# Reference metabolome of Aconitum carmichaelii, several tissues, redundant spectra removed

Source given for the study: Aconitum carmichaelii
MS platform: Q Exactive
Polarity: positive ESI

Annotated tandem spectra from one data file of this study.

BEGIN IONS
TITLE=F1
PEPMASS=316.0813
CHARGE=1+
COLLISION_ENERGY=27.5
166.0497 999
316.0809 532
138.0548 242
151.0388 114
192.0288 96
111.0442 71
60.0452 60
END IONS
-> Best ion formula, uncertain: C16H14NO6+. (p = 0.81)

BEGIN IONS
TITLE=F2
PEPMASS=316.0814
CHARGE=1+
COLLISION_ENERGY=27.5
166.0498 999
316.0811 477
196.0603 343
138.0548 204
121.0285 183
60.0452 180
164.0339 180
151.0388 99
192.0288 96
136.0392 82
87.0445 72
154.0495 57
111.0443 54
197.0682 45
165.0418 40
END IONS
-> Best ion formula, uncertain: C16H14NO6+. (p = 0.63)

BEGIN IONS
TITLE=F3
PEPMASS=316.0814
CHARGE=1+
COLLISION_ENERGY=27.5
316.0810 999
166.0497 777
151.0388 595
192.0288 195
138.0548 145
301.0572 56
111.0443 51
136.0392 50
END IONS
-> Best ion formula, uncertain: C16H14NO6+. (p = 0.81)

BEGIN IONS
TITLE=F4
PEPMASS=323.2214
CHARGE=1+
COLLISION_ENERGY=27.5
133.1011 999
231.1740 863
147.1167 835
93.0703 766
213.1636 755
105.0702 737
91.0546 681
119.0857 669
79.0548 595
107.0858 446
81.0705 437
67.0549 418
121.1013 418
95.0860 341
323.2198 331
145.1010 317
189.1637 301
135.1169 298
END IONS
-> Ion formula C19H31O4+; adduct and structure open. (p = 1.00)

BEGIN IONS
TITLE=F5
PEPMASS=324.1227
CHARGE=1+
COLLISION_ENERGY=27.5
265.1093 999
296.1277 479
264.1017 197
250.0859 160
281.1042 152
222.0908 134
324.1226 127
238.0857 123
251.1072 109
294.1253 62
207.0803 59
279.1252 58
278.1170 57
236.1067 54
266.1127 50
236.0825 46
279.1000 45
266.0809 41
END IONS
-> Ion formula C19H18NO4+; adduct and structure open. (p = 1.00)

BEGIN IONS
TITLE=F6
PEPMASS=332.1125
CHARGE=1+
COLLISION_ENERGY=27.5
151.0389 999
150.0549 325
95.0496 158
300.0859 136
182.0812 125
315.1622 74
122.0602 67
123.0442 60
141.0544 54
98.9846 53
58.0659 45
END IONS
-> C17H18NO6+; most likely C17H17NO6 as [M+H]+. No structure assigned. (p = 0.99)

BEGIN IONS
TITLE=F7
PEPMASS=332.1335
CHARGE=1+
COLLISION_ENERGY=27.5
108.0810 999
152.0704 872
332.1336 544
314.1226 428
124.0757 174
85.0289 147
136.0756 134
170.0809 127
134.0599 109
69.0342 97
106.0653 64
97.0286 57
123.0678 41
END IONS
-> Ion formula C14H22NO8+; adduct and structure open. Class: Pyridines and derivatives. (p = 1.00)

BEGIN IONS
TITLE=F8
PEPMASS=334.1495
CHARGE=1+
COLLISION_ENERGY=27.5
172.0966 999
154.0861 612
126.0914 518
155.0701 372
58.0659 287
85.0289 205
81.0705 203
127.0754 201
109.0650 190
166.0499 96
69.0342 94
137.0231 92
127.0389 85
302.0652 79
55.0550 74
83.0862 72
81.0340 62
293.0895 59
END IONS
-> Ion formula C14H24NO8+; adduct and structure open. (p = 1.00)

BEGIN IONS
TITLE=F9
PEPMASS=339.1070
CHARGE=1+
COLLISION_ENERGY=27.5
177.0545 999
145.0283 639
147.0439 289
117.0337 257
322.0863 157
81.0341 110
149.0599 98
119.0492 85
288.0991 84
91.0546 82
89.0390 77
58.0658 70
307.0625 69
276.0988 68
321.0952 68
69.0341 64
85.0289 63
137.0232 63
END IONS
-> Ion formula C16H19O8+; adduct and structure open. Class: Cinnamic acids and derivatives. (p = 1.00)

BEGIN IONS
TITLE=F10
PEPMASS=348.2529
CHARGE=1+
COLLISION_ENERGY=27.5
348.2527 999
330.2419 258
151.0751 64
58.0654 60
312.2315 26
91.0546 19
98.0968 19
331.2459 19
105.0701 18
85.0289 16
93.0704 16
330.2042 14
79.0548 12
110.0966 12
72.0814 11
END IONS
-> Ion formula C21H34NO3+; adduct and structure open. Class: Prenol lipids. (p = 1.00)

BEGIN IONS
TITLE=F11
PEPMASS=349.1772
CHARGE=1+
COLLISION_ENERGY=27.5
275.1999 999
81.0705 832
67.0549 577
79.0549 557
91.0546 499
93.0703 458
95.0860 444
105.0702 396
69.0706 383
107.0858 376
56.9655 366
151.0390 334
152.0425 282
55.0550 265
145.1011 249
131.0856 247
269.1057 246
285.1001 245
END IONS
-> C18H30KO4+; most likely C18H30O4 as [M+K]+. No structure assigned. (p = 0.95)

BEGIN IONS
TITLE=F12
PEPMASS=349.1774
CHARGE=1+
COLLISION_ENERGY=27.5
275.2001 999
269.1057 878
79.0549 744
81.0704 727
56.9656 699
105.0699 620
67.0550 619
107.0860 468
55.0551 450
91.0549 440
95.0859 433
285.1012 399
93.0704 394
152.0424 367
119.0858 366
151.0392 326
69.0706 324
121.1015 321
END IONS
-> C18H30KO4+; most likely C18H30O4 as [M+K]+. No structure assigned. (p = 0.93)
